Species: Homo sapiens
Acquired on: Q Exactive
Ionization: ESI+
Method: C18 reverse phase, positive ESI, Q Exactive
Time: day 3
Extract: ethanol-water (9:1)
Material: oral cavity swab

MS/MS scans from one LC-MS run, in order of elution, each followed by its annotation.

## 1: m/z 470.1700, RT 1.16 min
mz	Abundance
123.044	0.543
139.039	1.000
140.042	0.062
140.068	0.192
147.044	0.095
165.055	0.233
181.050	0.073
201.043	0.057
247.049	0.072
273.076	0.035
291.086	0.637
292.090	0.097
Not annotated.

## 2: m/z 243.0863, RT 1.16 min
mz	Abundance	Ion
61.029	0.077	C2H5O2+
95.049	0.054	C6H7O+
109.065	0.060	C7H9O+
123.044	0.130	C7H7O2+
133.029	0.093	C8H5O2+
137.060	0.139	C8H9O2+
140.047	0.589	C7H8O3+•
155.070	1.000	C8H11O3+ (loss of C3H4O3)
156.074	0.095
165.055	0.201	C9H9O3+ (loss of C2H6O3)
179.070	0.110	C10H11O3+ (loss of CH2O2 + H2O)
180.042	0.101	C9H8O4+•
181.050	0.635	C9H9O4+ (loss of C2H6O2)
182.053	0.058
193.050	0.273	C10H9O4+ (loss of CH6O2)
195.065	0.132	C10H11O4+ (loss of CH4O2)
197.049	0.052
197.081	0.086	C10H13O4+ (loss of CH2O2)
207.065	0.255	C11H11O4+ (loss of 2 H2O)
215.059	0.085
225.076	0.175	C11H13O5+ (loss of H2O)
243.086	0.117	C11H15O6+ precursor
Likely formula C11H14O6 ([M+H]+, ion C11H15O6+). Confidence 1.00.
Chance of each structure for C11H14O6 [M+H]+: 2,3-dihydroxy-1-(4-hydroxy-3,5-dimethoxyphenyl)propan-1-one, COc1cc(C(=O)C(O)CO)cc(OC)c1O, p=0.48; methyl 2-hydroxy-2-(4-hydroxy-3,5-dimethoxyphenyl)acetate, COC(=O)C(O)c1cc(OC)c(O)c(OC)c1, p=0.04; other, p=0.48

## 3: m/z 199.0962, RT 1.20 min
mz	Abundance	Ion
74.097	0.085
93.070	0.228	C7H9+
94.065	0.098
95.049	0.944	C6H7O+
97.065	0.169	C6H9O+
99.044	0.369	C5H7O2+
107.049	0.244	C7H7O+ (loss of C3H8O3)
107.086	0.115	C8H11+ (loss of C2H4O4)
111.081	0.215	C7H11O+ (loss of C3H4O3)
121.065	0.188	C8H9O+ (loss of C2H6O3)
123.044	0.087	C7H7O2+ (loss of C3H8O2)
123.081	0.122
135.081	0.475	C9H11O+ (loss of CH2O2 + H2O)
137.060	0.134	C8H9O2+ (loss of C2H6O2)
139.075	0.260	C8H11O2+ (loss of C2H4O2)
140.047	0.107	C7H8O3+•
153.091	0.283	C9H13O2+ (loss of CH2O2)
154.086	0.225
163.076	0.526	C10H11O2+ (loss of 2 H2O)
181.086	1.000	C10H13O3+ (loss of H2O)
182.089	0.109
199.096	0.106	C10H15O4+ precursor
Composition C10H15O4+; not identified further. Confidence 1.00.

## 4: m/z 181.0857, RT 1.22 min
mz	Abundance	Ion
67.055	0.080	C5H7+
71.049	0.099	C4H7O+
79.054	0.091	C6H7+
83.049	0.299	C5H7O+ (loss of C5H6O2)
91.054	0.141	C7H7+ (loss of C3H6O3)
93.070	1.000	C7H9+ (loss of C3H4O3)
94.073	0.088
95.049	0.533	C6H7O+ (loss of C4H6O2)
97.065	0.081	C6H9O+ (loss of C4H4O2)
99.044	0.459	C5H7O2+ (loss of C5H6O)
107.086	0.186	C8H11+ (loss of C2H2O3)
109.065	0.097	C7H9O+ (loss of C3H4O2)
111.081	0.187	C7H11O+ (loss of C3H2O2)
117.070	0.099	C9H9+ (loss of CH2O2 + H2O)
121.065	0.575	C8H9O+ (loss of C2H4O2)
123.044	0.662	C7H7O2+ (loss of C3H6O)
135.081	0.781	C9H11O+ (loss of CH2O2)
137.060	0.261	C8H9O2+ (loss of C2H4O)
139.075	0.229	C8H11O2+ (loss of C2H2O)
153.091	0.198	C9H13O2+ (loss of CO)
163.076	0.656	C10H11O2+ (loss of H2O)
181.086	0.877	C10H13O3+ precursor
Composition C10H13O3+; not identified further. Confidence 1.00.

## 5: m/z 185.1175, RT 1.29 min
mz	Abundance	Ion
79.054	0.222	C6H7+
81.070	0.283	C6H9+
85.065	1.000	C5H9O+
93.070	0.229	C7H9+ (loss of C3H8O3)
95.086	0.253	C7H11+ (loss of C3H6O3)
97.065	0.276	C6H9O+ (loss of C4H8O2)
97.101	0.156	C7H13+ (loss of C3H4O3)
101.060	0.203	C5H9O2+ (loss of C5H8O)
107.086	0.802	C8H11+ (loss of C2H6O3)
109.065	0.830	C7H9O+ (loss of C3H8O2)
121.101	0.375
123.081	0.283
124.084	0.231
125.060	0.346	C7H9O2+ (loss of C3H8O)
125.096	0.925	C8H13O+ (loss of C2H4O2)
131.086	0.259
134.032	0.285
139.075	0.151	C8H11O2+ (loss of C2H6O)
139.112	0.372	C9H15O+ (loss of CH2O2)
149.096	0.451	C10H13O+ (loss of 2 H2O)
167.107	0.772	C10H15O2+ (loss of H2O)
185.117	0.160	C10H17O3+ precursor
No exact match. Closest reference: 6-[(2Z)-pent-2-en-1-yl]oxan-2-one, CCC=CCC1CCCC(=O)O1 ([M+H]+ 169.1223), shifted by +15.9949 (+O). That gives C10H16O3 ([M+H]+). The link is tentative.

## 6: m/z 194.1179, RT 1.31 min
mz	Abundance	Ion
56.965	0.031
58.066	0.132
59.050	0.040	C3H7O+
91.054	0.032	C7H7+
93.070	0.036	C7H9+
95.049	0.031	C6H7O+ (loss of C5H9NO)
105.070	0.049	C8H9+ (loss of C3H7NO2)
107.086	0.090	C8H11+ (loss of C3H5NO2)
121.101	0.038	C9H13+ (loss of C2H3NO2)
131.086	0.056	C10H11+ (loss of CH5NO2)
133.065	0.037	C9H9O+ (loss of C2H7NO)
135.044	0.463	C8H7O2+ (loss of C3H9N)
135.080	0.094	C9H11O+ (loss of C2H5NO)
136.048	0.041
137.060	0.034	C8H9O2+ (loss of C3H7N)
138.026	0.086
147.080	0.041	C10H11O+ (loss of CH5NO)
149.060	0.034	C9H9O2+ (loss of C2H7N)
149.096	0.089	C10H13O+ (loss of CH3NO)
153.091	0.041	C9H13O2+ (loss of C2H3N)
177.091	0.078	C11H13O2+ (loss of NH3)
194.118	1.000	C11H16NO2+ precursor
Composition C11H16NO2+; not identified further. Confidence 0.99.

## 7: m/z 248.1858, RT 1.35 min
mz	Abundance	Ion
81.070	0.123	C6H9+
85.029	0.076	C4H5O2+
85.065	0.636	C5H9O+
93.070	0.150	C7H9+
95.049	0.086	C6H7O+
95.086	0.124	C7H11+
99.044	0.122	C5H7O2+
107.086	0.190	C8H11+
109.065	0.134	C7H9O+
121.101	0.131	C9H13+
125.096	0.185	C8H13O+
127.075	0.077	C7H11O2+
135.081	0.207	C9H11O+
149.096	0.187	C10H13O+ (loss of C2H13NO3)
153.091	0.371	C9H13O2+ (loss of C3H13NO2)
167.107	1.000	C10H15O2+ (loss of C2H11NO2)
168.110	0.110
171.102	0.092	C9H15O3+ (loss of C3H11NO)
185.118	0.290	C10H17O3+ (loss of C2H9NO)
188.071	0.086
195.102	0.178
213.113	0.240
Likely formula C12H22O4 ([M+NH4]+, ion C12H26NO4+). Confidence 0.91.

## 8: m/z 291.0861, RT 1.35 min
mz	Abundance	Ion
123.044	0.525	C7H7O2+
124.047	0.044
139.039	1.000	C7H7O3+
140.042	0.078
147.044	0.183	C9H7O2+
161.060	0.050	C10H9O2+
165.055	0.157	C9H9O3+
179.070	0.032	C10H11O3+
207.065	0.082	C11H11O4+ (loss of C4H4O2)
291.086	0.034	C15H15O6+ precursor
Putatively epicatechin (C15H14O6, [M+H]+): Oc1cc(O)c2c(c1)OC(c1ccc(O)c(O)c1)C(O)C2 Could also be 3`,4,4`,5,7-Pentahydroxyflavan (Oc1cc(O)c2c(c1)OC(c1ccc(O)c(O)c1)CC2O).

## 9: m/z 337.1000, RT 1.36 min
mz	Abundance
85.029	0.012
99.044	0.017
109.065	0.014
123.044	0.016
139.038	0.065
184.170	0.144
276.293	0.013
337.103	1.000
No annotation.

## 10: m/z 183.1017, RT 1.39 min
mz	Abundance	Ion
71.049	0.148	C4H7O+
81.070	0.147	C6H9+
93.070	0.313	C7H9+ (loss of C3H6O3)
95.086	0.351	C7H11+ (loss of C3H4O3)
97.065	0.318	C6H9O+ (loss of C4H6O2)
99.044	0.911	C5H7O2+ (loss of C5H8O)
101.060	0.057	C5H9O2+ (loss of C5H6O)
109.101	0.214	C8H13+ (loss of C2H2O3)
119.086	0.185	C9H11+ (loss of CH2O2 + H2O)
123.081	0.572
124.084	0.055
125.060	1.000	C7H9O2+ (loss of C3H6O)
126.063	0.075
127.075	0.164	C7H11O2+ (loss of C3H4O)
137.096	0.617	C9H13O+ (loss of CH2O2)
138.100	0.066
141.091	0.129	C8H13O2+ (loss of C2H2O)
147.081	0.237	C10H11O+ (loss of 2 H2O)
155.107	0.331	C9H15O2+ (loss of CO)
165.091	0.812	C10H13O2+ (loss of H2O)
166.095	0.098
183.102	0.528	C10H15O3+ precursor
Composition C10H15O3+; not identified further. Confidence 1.00.

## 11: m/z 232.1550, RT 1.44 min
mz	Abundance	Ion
69.070	0.611	C5H9+
81.070	0.694	C6H9+
87.044	0.988	C4H7O2+
93.070	0.607	C7H9+
95.049	0.641	C6H7O+
95.086	0.851	C7H11+
97.065	0.964	C6H9O+
99.044	0.729	C5H7O2+
107.086	0.582	C8H11+
109.065	0.576	C7H9O+
111.081	0.663	C7H11O+
123.080	0.474
125.096	0.496	C8H13O+
135.081	0.538	C9H11O+ (loss of C2H11NO3)
139.075	1.000	C8H11O2+ (loss of C3H11NO2)
151.076	0.590	C9H11O2+ (loss of C2H11NO2)
153.091	0.604	C9H13O2+ (loss of C2H9NO2)
155.070	0.673	C8H11O3+ (loss of C3H11NO)
195.101	0.648
197.117	0.481	C11H17O3+ (loss of H2O + NH3)
213.112	0.527
227.024	0.543
Composition C11H22NO4+; not identified further. Confidence 0.99.

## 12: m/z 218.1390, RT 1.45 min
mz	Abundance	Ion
95.086	0.037
99.044	0.347	C5H7O2+
119.086	0.030
123.081	0.077
125.060	0.049	C7H9O2+ (loss of C3H11NO2)
127.075	0.083	C7H11O2+ (loss of C3H9NO2)
137.096	0.081	C9H13O+ (loss of CH7NO3)
141.091	0.054	C8H13O2+ (loss of C2H7NO2)
144.081	0.031
147.081	0.032
155.107	0.147	C9H15O2+ (loss of CH5NO2)
165.091	0.282	C10H13O2+ (loss of 2 H2O + NH3)
166.095	0.032
183.102	1.000	C10H15O3+ (loss of H2O + NH3)
184.105	0.123
Likely formula C10H16O4 ([M+NH4]+, ion C10H20NO4+). Confidence 0.99.
Chance of each structure for C10H16O4 [M+NH4]+: 6,9-dioxo-decanoic acid, CC(=O)CCC(=O)CCCCC(=O)O, p=0.18; other, p=0.82

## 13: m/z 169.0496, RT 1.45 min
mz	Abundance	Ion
81.034	0.068	C5H5O+ (loss of C3H4O3)
109.029	0.411	C6H5O2+ (loss of C2H4O2)
111.008	0.033
126.031	0.211	C6H6O3+•
141.055	1.000	C7H9O3+ (loss of CO)
142.058	0.084
154.026	0.056
169.050	0.537	C8H9O4+ precursor
Composition C8H9O4+; not identified further. Confidence 1.00.

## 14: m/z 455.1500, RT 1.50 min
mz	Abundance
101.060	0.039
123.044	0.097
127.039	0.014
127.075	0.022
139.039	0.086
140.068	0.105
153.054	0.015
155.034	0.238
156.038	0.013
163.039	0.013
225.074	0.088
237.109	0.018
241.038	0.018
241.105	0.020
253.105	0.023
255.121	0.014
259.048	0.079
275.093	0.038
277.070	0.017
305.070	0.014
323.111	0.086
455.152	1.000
Unknown.

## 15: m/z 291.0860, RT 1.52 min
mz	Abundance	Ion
95.049	0.031	C6H7O+
123.044	0.528	C7H7O2+
124.047	0.045
139.039	1.000	C7H7O3+
140.042	0.079
147.044	0.178	C9H7O2+
161.060	0.043	C10H9O2+
165.055	0.153	C9H9O3+
179.070	0.031	C10H11O3+
207.065	0.080	C11H11O4+ (loss of C4H4O2)
291.087	0.041	C15H15O6+ precursor
Putatively epicatechin (C15H14O6, [M+H]+): Oc1cc(O)c2c(c1)OC(c1ccc(O)c(O)c1)C(O)C2 Could also be 3`,4,4`,5,7-Pentahydroxyflavan (Oc1cc(O)c2c(c1)OC(c1ccc(O)c(O)c1)CC2O).

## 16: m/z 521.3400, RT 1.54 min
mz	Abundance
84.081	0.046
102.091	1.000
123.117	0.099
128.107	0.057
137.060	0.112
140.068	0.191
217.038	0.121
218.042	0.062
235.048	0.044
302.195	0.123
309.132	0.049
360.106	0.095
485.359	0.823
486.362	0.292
No annotation.

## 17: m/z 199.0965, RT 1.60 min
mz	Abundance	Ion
69.070	0.134	C5H9+
71.050	0.108	C4H7O+
79.054	0.104	C6H7+
93.070	0.515	C7H9+
95.049	0.493	C6H7O+
97.065	0.264	C6H9O+
99.044	0.495	C5H7O2+
107.086	0.155	C8H11+ (loss of C2H4O4)
111.081	1.000	C7H11O+ (loss of C3H4O3)
121.065	0.146	C8H9O+ (loss of C2H6O3)
123.044	0.179	C7H7O2+ (loss of C3H8O2)
123.081	0.124
135.081	0.497	C9H11O+ (loss of CH2O2 + H2O)
139.076	0.603	C8H11O2+ (loss of C2H4O2)
140.047	0.144	C7H8O3+•
141.055	0.329	C7H9O3+ (loss of C3H6O)
143.070	0.111	C7H11O3+ (loss of C3H4O)
153.091	0.223	C9H13O2+ (loss of CH2O2)
163.076	0.299	C10H11O2+ (loss of 2 H2O)
181.086	0.525	C10H13O3+ (loss of H2O)
181.122	0.104
199.097	0.406	C10H15O4+ precursor
Composition C10H15O4+; not identified further. Confidence 1.00.

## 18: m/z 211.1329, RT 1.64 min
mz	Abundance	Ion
71.049	0.115	C4H7O+
93.070	0.075	C7H9+
95.049	0.369	C6H7O+
95.086	0.053	C7H11+
98.060	0.071
99.044	1.000	C5H7O2+
100.047	0.052
105.034	0.098	C7H5O+
109.065	0.221	C7H9O+
116.071	0.142
123.081	0.048
133.101	0.068	C10H13+ (loss of C2H6O3)
135.080	0.127	C9H11O+ (loss of C3H8O2)
149.060	0.182	C9H9O2+ (loss of C3H10O)
151.076	0.059	C9H11O2+ (loss of C3H8O)
151.112	0.108	C10H15O+ (loss of C2H4O2)
153.091	0.109	C9H13O2+ (loss of C3H6O)
169.122	0.253	C10H17O2+ (loss of C2H2O)
175.112	0.041	C12H15O+ (loss of 2 H2O)
179.066	0.074
193.086	0.071
195.061	0.104
Composition C12H19O3+; not identified further. Confidence 1.00.

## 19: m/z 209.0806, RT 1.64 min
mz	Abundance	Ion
99.044	0.037
121.065	0.037
125.060	0.072	C7H9O2+ (loss of C4H4O2)
149.060	0.043	C9H9O2+ (loss of C2H4O2)
149.096	0.041
151.076	0.066	C9H11O2+ (loss of C2H2O2)
163.039	0.041	C9H7O3+ (loss of C2H6O)
166.063	0.214	C9H10O3+•
178.063	0.634	C10H10O3+•
179.034	0.230	C9H7O4+ (loss of C2H6)
179.066	0.081
181.086	0.172	C10H13O3+ (loss of CO)
190.122	0.038
191.107	0.036
194.058	1.000	C10H10O4+•
195.061	0.112
209.080	0.488	C11H13O4+ precursor
Ion formula probably C11H13O4+. Confidence 0.88.

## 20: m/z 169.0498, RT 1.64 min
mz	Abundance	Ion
67.055	0.047	C5H7+
79.054	0.093	C6H7+ (loss of C2H2O4)
81.034	0.057	C5H5O+ (loss of C3H4O3)
81.070	0.191	C6H9+ (loss of C2O4)
95.086	0.427
97.065	0.062	C6H9O+ (loss of C2O3)
105.070	0.105
109.028	0.316	C6H5O2+ (loss of C2H4O2)
109.065	0.131
111.044	0.094	C6H7O2+ (loss of C2H2O2)
123.081	0.613
124.084	0.057
125.060	0.094	C7H9O2+ (loss of CO2)
126.031	0.186	C6H6O3+•
141.055	1.000	C7H9O3+ (loss of CO)
141.091	0.396
142.058	0.083
142.095	0.040
151.076	0.169
154.026	0.042
155.034	0.057	C7H7O4+ (loss of CH2)
169.050	0.520	C8H9O4+ precursor
Likely formula C8H8O4 ([M+H]+, ion C8H9O4+). Confidence 0.95.
Chance of each structure for C8H8O4 [M+H]+: 2,6-Dimethoxyquinone, COC1=CC(=O)C=C(OC)C1=O, p=0.18; 2,5-Dimethoxy-1,4-benzoquinone, COC1=CC(=O)C(OC)=CC1=O, p=0.14; 4,5-dimethoxycyclohexa-3,5-diene-1,2-dione, COC1=CC(=O)C(=O)C=C1OC, p=0.05; 3,5-dimethoxycyclohexa-3,5-diene-1,2-dione, COC1=CC(=O)C(=O)C(OC)=C1, p=0.04; other, p=0.59
